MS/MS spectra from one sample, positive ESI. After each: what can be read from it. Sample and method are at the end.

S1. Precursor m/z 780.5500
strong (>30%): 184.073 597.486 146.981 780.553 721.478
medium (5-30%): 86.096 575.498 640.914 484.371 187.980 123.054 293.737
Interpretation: The ion is C42H80NNaO8P+. Class: Glycerophospholipids.
Peak formulas, by exact mass: m/z 86.096 C5H12N+ | m/z 146.981 C2H5NaO4P+ | m/z 575.498 C35H68NaO4+ | m/z 721.478 C39H71NaO8P+ | m/z 780.553 precursor

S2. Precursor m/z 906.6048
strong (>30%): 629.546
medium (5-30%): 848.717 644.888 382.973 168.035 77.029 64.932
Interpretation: [M+NH4]+ of PI 38:3, C47H85O13P (rule-based lipid annotation). Only the total of carbons and double bonds is known.
Peak formulas, by exact mass: m/z 629.546 C41H73O4+

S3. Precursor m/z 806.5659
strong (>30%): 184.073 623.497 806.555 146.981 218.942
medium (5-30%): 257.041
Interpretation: The ion is C44H82NNaO8P+. Class: Glycerophospholipids. Another ion of the same compound would help confirm this.
Peak formulas, by exact mass: m/z 146.981 C2H5NaO4P+

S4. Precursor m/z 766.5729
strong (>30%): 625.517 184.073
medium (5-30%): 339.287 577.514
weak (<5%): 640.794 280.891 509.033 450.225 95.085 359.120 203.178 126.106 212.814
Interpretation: The ion is C44H81NO7P+. Class: Glycerophospholipids.
Peak formulas, by exact mass: m/z 184.073 C5H15NO4P+ | m/z 339.287 C21H39O3+

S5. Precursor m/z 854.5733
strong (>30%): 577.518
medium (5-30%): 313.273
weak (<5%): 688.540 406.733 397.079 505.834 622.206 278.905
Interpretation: Lipid: PI 34:1 (C43H81O13P, [M+NH4]+). Only the total of carbons and double bonds is known.
Peak formulas, by exact mass: m/z 313.273 C19H37O3+ | m/z 577.518 C37H69O4+ | m/z 688.540 C42H75NO4P+

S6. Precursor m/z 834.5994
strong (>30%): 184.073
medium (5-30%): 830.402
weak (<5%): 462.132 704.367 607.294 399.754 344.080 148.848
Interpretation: Level 3: PC 40:6 | C48H84NO8P | [M+H]+. Sum composition; the individual chains are not resolved.
Peak formulas, by exact mass: m/z 184.073 C5H15NO4P+

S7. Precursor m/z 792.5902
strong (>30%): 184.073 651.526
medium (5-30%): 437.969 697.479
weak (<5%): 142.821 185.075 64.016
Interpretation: [M+H]+ of PC O-38:6, C46H82NO7P (rule-based lipid annotation). Only the total of carbons and double bonds is known.
Peak formulas, by exact mass: m/z 184.073 C5H15NO4P+

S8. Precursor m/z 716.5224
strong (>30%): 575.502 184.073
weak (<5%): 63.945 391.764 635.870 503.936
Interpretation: The ion is C39H75NO8P+. Class: Glycerophospholipids.
Peak formulas, by exact mass: m/z 184.073 C5H15NO4P+ | m/z 575.502 C37H67O4+

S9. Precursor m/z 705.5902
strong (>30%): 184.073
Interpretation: Level 3: SM 34:0;O2 | C39H81N2O6P | [M+H]+.
Peak formulas, by exact mass: m/z 184.073 C5H15NO4P+

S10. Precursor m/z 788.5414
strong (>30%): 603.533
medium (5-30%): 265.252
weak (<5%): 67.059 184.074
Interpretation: Lipid: PS 36:2 (C42H78NO10P, [M+H]+).
Peak formulas, by exact mass: m/z 265.252 C18H33O+ | m/z 603.533 C39H71O4+

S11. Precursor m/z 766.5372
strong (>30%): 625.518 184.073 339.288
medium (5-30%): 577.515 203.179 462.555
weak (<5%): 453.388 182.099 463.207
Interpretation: The ion is C43H77NO8P+. Class: Glycerophospholipids.
Peak formulas, by exact mass: m/z 184.073 C5H15NO4P+ | m/z 203.179 C15H23+ | m/z 339.288 C21H39O3+ | m/z 577.515 C37H69O4+ | m/z 625.518 C41H69O4+

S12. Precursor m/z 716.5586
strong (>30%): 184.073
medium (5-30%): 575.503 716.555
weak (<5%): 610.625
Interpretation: Lipid: PC O-32:2 (C40H78NO7P, [M+H]+). Only the total of carbons and double bonds is known.
Peak formulas, by exact mass: m/z 184.073 C5H15NO4P+ | m/z 575.503 C37H67O4+ | m/z 716.555 precursor

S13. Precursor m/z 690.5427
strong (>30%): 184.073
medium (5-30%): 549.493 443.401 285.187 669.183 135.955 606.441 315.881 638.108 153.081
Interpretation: ether phosphatidylcholine; PC O-30:1; C38H76NO7P; [M+H]+. Sum composition; the individual chains are not resolved.
Peak formulas, by exact mass: m/z 184.073 C5H15NO4P+

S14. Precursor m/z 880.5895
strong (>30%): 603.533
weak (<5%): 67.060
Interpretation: Lipid: PI 36:2 (C45H83O13P, [M+NH4]+). Only the total of carbons and double bonds is known.
Peak formulas, by exact mass: m/z 603.533 C39H71O4+

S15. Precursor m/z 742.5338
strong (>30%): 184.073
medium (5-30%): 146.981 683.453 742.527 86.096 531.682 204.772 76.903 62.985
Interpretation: The ion is C39H78NNaO8P+. Class: Glycerophospholipids. Another ion of the same compound would help confirm this.
Peak formulas, by exact mass: m/z 62.985 C2NaO+ | m/z 86.096 C5H12N+ | m/z 146.981 C2H5NaO4P+ | m/z 742.527 precursor

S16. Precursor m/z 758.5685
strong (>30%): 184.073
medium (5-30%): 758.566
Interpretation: Ion C42H81NO8P+, likely [M+H]+ of C42H80NO8P; structure open. Class: Glycerophospholipids.
Peak formulas, by exact mass: m/z 184.073 C5H15NO4P+ | m/z 758.566 precursor

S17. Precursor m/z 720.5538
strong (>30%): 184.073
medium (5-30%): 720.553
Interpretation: The ion is C39H79NO8P+. Class: Glycerophospholipids.
Peak formulas, by exact mass: m/z 184.073 C5H15NO4P+ | m/z 720.553 precursor

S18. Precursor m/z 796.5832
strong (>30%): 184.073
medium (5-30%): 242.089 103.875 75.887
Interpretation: Best ion formula, uncertain: C45H83NO8P+.
Peak formulas, by exact mass: m/z 184.073 C5H15NO4P+

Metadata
Species: Homo sapiens
Acquired on: Thermo Q Exactive Orbitrap
Sample: material: prostate cancer cells; strain: CWR22res; genotype: THEM6 overexpression; extract: butanol-methanol 1:1; condition: CWR22res_T6_OE; chromatography: Reversed phase; Acquity CSH C18 (100 x 2.1mm, 1.7um)
Dataset: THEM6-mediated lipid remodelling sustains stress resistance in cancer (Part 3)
